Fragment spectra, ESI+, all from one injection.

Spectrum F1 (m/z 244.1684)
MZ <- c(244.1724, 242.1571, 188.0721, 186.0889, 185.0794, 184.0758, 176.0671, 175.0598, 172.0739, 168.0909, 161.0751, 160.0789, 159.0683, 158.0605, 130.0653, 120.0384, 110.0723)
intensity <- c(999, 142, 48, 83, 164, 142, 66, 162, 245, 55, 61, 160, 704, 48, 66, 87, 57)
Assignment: HHQ, CCCCCCCc1cc(=O)c2ccccc2[nH]1; C16H21NO, [M+H]+. No standard was run. Confidence 0.90. Eluted at 3.8 min.
Annotated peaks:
- 130.0653 C9H8N+
- 158.0605 C10H8NO+ (piece *Cc1cc(=O)c2ccccc2[nH]1)
- 172.0739 C11H10NO+ (piece *CCc1cc(=O)c2ccccc2[nH]1)
- 244.1724 C16H22NO+ precursor
Candidates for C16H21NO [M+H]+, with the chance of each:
- 0.90 HHQ, CCCCCCCc1cc(=O)c2ccccc2[nH]1
- 0.10 other

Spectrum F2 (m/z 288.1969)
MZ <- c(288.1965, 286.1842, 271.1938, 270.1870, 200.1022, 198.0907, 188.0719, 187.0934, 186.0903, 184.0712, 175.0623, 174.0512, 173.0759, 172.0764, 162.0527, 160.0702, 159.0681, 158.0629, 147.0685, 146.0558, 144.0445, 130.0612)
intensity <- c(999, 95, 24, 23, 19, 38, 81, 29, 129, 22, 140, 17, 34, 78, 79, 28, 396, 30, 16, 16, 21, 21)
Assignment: Ion formula C18H26NO2+; adduct and structure open. Confidence 1.00. Eluted at 4.6 min.
Annotated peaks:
- 144.0445 C9H6NO+
- 172.0764 C11H10NO+
- 186.0903 C12H12NO+
- 188.0719 C11H10NO2+
- 270.1870 C18H24NO+
- 288.1965 C18H26NO2+ precursor

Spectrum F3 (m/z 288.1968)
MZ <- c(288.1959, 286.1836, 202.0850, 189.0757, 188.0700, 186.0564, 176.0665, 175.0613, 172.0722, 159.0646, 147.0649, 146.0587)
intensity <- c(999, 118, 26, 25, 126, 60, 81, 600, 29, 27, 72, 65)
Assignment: Ion formula C18H26NO2+; adduct and structure open. Confidence 1.00. Eluted at 4.7 min.
Annotated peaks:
- 146.0587 C9H8NO+
- 188.0700 C11H10NO2+
- 202.0850 C12H12NO2+
- 288.1959 C18H26NO2+ precursor

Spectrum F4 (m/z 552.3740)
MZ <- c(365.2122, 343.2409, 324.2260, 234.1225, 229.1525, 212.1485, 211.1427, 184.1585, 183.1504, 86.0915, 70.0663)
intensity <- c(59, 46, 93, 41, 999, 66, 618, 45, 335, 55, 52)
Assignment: Ion C28H50N5O6+, likely [M+H]+ of C28H49N5O6; structure open. Confidence 0.93. Eluted at 3.1 min.
Annotated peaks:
- 70.0663 C4H8N+
- 183.1504 C10H19N2O+
- 229.1525 C11H21N2O3+
- 234.1225 C12H16N3O2+
Candidates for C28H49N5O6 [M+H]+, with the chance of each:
- 0.33 CC(C)CC(N)C(=O)N1CCCC1C(=O)NC(CC(C)C)C(=O)N1CCCC1C(=O)NC(CC(C)C)C(=O)O
- 0.10 CCC(C)C(N)C(=O)N1CCCC1C(=O)NC(C(=O)N1CCCC1C(=O)NC(C(=O)O)C(C)CC)C(C)CC (in silico)
- 0.57 other

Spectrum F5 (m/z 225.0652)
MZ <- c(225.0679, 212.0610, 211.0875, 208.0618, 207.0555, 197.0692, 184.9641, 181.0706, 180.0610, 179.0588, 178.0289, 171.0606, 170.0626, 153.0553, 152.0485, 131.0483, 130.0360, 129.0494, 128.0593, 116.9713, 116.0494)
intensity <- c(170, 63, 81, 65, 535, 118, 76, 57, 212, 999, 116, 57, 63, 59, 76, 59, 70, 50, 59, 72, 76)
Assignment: phenazine-1-carboxylic acid, O=C(O)c1cccc2nc3ccccc3nc12; C13H8N2O2, [M+H]+. No standard was run. Confidence 0.93. Eluted at 3.3 min.
Annotated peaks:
- 116.0494 C8H6N+
- 131.0483 C9H7O+
- 152.0485 C11H6N+
- 179.0588 C12H7N2+
- 197.0692 C12H9N2O+
- 207.0555 C13H7N2O+
- 225.0679 C13H9N2O2+ precursor
Candidates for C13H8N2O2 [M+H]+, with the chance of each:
- 0.93 phenazine-1-carboxylic acid, O=C(O)c1cccc2nc3ccccc3nc12
- 0.07 other

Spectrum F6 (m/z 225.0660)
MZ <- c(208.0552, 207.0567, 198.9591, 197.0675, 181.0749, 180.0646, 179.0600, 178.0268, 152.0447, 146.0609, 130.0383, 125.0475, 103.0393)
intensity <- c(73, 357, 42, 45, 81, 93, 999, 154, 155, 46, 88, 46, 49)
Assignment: phenazine-1-carboxylic acid, O=C(O)c1cccc2nc3ccccc3nc12; C13H8N2O2, [M+H]+. No standard was run. Likely class: Diazanaphthalenes. Confidence 0.92. Eluted at 3.4 min.
Annotated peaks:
- 179.0600 C12H7N2+
- 181.0749 C12H9N2+
- 207.0567 C13H7N2O+
Candidates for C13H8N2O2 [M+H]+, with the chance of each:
- 0.92 phenazine-1-carboxylic acid, O=C(O)c1cccc2nc3ccccc3nc12
- 0.08 other

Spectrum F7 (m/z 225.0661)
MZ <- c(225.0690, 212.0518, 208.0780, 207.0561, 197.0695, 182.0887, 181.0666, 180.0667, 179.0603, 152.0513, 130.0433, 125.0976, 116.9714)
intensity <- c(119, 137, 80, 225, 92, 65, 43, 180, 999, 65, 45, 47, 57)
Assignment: phenazine-1-carboxylic acid, O=C(O)c1cccc2nc3ccccc3nc12; C13H8N2O2, [M+H]+. No standard was run. Confidence 0.92. Eluted at 3.7 min.
Annotated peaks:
- 152.0513 C11H6N+
- 179.0603 C12H7N2+
- 197.0695 C12H9N2O+
- 207.0561 C13H7N2O+
Candidates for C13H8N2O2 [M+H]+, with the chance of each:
- 0.92 phenazine-1-carboxylic acid, O=C(O)c1cccc2nc3ccccc3nc12
- 0.08 other

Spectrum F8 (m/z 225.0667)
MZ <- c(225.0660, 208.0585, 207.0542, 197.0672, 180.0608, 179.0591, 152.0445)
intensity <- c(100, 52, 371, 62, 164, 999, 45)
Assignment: phenazine-1-carboxylic acid, O=C(O)c1cccc2nc3ccccc3nc12; C13H8N2O2, [M+H]+. No standard was run. Confidence 0.96. Eluted at 3.5 min.
Annotated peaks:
- 179.0591 C12H7N2+
- 207.0542 C13H7N2O+
- 225.0660 C13H9N2O2+ precursor
Candidates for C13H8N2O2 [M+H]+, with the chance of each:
- 0.96 phenazine-1-carboxylic acid, O=C(O)c1cccc2nc3ccccc3nc12
- 0.04 other

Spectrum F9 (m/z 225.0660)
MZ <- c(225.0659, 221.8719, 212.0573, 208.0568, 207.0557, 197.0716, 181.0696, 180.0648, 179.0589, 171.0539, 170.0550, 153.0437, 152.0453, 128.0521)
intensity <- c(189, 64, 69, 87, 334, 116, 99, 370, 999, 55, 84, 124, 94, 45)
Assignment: phenazine-1-carboxylic acid, O=C(O)c1cccc2nc3ccccc3nc12; C13H8N2O2, [M+H]+. No standard was run. Confidence 0.93. Eluted at 3.8 min.
Annotated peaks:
- 171.0539 C10H7N2O+
- 179.0589 C12H7N2+
- 197.0716 C12H9N2O+
- 207.0557 C13H7N2O+
- 225.0659 C13H9N2O2+ precursor
Candidates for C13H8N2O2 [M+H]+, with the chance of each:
- 0.93 phenazine-1-carboxylic acid, O=C(O)c1cccc2nc3ccccc3nc12
- 0.07 other

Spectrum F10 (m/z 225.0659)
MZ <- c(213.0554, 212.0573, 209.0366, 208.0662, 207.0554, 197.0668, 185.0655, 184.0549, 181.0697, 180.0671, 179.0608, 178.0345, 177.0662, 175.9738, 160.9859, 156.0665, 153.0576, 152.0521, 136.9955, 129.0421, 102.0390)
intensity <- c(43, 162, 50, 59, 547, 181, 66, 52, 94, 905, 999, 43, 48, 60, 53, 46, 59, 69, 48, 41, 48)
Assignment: phenazine-1-carboxylic acid, O=C(O)c1cccc2nc3ccccc3nc12; C13H8N2O2, [M+H]+. No standard was run. Confidence 0.93. Eluted at 3.8 min.
Annotated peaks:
- 179.0608 C12H7N2+
- 207.0554 C13H7N2O+
Candidates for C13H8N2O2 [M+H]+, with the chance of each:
- 0.93 phenazine-1-carboxylic acid, O=C(O)c1cccc2nc3ccccc3nc12
- 0.07 other

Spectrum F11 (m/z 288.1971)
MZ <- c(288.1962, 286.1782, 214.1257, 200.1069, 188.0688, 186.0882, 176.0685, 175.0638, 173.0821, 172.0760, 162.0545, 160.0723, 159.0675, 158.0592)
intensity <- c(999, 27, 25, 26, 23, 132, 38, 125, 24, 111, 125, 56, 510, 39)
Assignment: Ion formula C18H26NO2+; adduct and structure open. Confidence 1.00. Eluted at 4.6 min.
Annotated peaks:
- 158.0592 C10H8NO+
- 162.0545 C9H8NO2+
- 172.0760 C11H10NO+
- 188.0688 C11H10NO2+
- 200.1069 C13H14NO+
- 288.1962 C18H26NO2+ precursor

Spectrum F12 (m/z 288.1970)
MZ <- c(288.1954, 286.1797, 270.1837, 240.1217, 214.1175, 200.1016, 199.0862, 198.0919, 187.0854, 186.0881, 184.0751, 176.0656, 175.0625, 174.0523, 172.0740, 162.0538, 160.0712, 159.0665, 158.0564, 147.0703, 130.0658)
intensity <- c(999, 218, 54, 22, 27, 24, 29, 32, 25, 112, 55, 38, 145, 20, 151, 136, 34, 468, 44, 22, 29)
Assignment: Ion formula C18H26NO2+; adduct and structure open. Confidence 1.00. Eluted at 4.5 min.
Annotated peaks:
- 130.0658 C9H8N+
- 162.0538 C9H8NO2+
- 172.0740 C11H10NO+
- 270.1837 C18H24NO+
- 288.1954 C18H26NO2+ precursor

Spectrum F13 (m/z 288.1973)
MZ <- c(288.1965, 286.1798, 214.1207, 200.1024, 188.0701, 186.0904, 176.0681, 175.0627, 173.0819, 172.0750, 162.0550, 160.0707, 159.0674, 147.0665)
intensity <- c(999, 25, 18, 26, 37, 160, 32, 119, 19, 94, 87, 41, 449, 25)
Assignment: Ion formula C18H26NO2+; adduct and structure open. Likely class: Quinolines and derivatives. Confidence 1.00. Eluted at 4.6 min.
Annotated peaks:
- 162.0550 C9H8NO2+
- 172.0750 C11H10NO+
- 186.0904 C12H12NO+
- 188.0701 C11H10NO2+
- 214.1207 C14H16NO+
- 288.1965 C18H26NO2+ precursor

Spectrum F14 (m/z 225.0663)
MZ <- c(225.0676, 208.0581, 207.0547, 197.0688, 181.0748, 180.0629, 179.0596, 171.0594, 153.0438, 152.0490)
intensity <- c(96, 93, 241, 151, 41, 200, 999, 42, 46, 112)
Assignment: phenazine-1-carboxylic acid, O=C(O)c1cccc2nc3ccccc3nc12; C13H8N2O2, [M+H]+. No standard was run. Likely class: Diazanaphthalenes. Confidence 0.94. Eluted at 3.5 min.
Annotated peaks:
- 152.0490 C11H6N+
- 179.0596 C12H7N2+
- 181.0748 C12H9N2+
- 197.0688 C12H9N2O+
- 207.0547 C13H7N2O+
- 225.0676 C13H9N2O2+ precursor
Candidates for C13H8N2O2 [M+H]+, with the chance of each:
- 0.94 phenazine-1-carboxylic acid, O=C(O)c1cccc2nc3ccccc3nc12
- 0.06 other

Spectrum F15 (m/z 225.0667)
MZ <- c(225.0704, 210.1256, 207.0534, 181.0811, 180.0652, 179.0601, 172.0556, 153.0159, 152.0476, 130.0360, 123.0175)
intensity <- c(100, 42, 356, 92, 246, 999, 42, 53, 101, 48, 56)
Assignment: phenazine-1-carboxylic acid, O=C(O)c1cccc2nc3ccccc3nc12; C13H8N2O2, [M+H]+. No standard was run. Likely class: Diazanaphthalenes. Confidence 0.93. Eluted at 3.6 min.
Annotated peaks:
- 123.0175 C5H3N2O2+
- 152.0476 C11H6N+
- 179.0601 C12H7N2+
- 207.0534 C13H7N2O+
Candidates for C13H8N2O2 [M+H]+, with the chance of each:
- 0.93 phenazine-1-carboxylic acid, O=C(O)c1cccc2nc3ccccc3nc12
- 0.07 other

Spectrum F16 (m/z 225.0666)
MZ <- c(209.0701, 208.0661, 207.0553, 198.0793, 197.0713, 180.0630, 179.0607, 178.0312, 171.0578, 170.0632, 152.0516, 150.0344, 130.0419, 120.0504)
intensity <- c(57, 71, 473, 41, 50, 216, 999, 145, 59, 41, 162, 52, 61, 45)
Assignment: phenazine-1-carboxylic acid, O=C(O)c1cccc2nc3ccccc3nc12; C13H8N2O2, [M+H]+. No standard was run. Likely class: Diazanaphthalenes. Confidence 0.92. Eluted at 3.3 min.
Annotated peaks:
- 179.0607 C12H7N2+
- 197.0713 C12H9N2O+
- 207.0553 C13H7N2O+
Candidates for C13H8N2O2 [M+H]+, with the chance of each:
- 0.92 phenazine-1-carboxylic acid, O=C(O)c1cccc2nc3ccccc3nc12
- 0.08 other

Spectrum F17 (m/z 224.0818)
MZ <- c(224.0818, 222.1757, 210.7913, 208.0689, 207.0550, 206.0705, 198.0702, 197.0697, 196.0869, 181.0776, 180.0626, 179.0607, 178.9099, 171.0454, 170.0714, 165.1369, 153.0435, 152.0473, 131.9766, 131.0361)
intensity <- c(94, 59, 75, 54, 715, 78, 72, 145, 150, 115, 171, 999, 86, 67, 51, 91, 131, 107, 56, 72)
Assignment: phenazine-1-carboxamide, NC(=O)c1cccc2nc3ccccc3nc12; C13H9N3O, [M+H]+. No standard was run. Confidence 0.93. Eluted at 3.1 min.
Annotated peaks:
- 170.0714 C10H8N3+
- 179.0607 C12H7N2+
- 181.0776 C12H9N2+
- 196.0869 C12H10N3+
- 197.0697 C12H9N2O+
- 206.0705 C13H8N3+
- 207.0550 C13H7N2O+
- 224.0818 C13H10N3O+ precursor
Candidates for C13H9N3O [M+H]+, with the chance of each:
- 0.93 phenazine-1-carboxamide, NC(=O)c1cccc2nc3ccccc3nc12
- 0.07 other

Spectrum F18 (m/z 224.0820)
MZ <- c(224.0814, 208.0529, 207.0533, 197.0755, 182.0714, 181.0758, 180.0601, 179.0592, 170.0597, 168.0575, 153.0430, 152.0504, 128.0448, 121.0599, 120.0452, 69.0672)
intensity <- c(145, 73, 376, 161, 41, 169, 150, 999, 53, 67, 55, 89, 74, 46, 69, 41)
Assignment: phenazine-1-carboxamide, NC(=O)c1cccc2nc3ccccc3nc12; C13H9N3O, [M+H]+. No standard was run. Confidence 0.92. Eluted at 3.2 min.
Annotated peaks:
- 120.0452 C7H6NO+
- 152.0504 C11H6N+
- 170.0597 C11H8NO+
- 179.0592 C12H7N2+
- 181.0758 C12H9N2+
- 182.0714 C11H8N3+
- 207.0533 C13H7N2O+
- 224.0814 C13H10N3O+ precursor
Candidates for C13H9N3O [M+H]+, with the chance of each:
- 0.92 phenazine-1-carboxamide, NC(=O)c1cccc2nc3ccccc3nc12
- 0.08 other

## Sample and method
Source: Pseudomonas aeruginosa
Instrument: microTOF LC
Preparation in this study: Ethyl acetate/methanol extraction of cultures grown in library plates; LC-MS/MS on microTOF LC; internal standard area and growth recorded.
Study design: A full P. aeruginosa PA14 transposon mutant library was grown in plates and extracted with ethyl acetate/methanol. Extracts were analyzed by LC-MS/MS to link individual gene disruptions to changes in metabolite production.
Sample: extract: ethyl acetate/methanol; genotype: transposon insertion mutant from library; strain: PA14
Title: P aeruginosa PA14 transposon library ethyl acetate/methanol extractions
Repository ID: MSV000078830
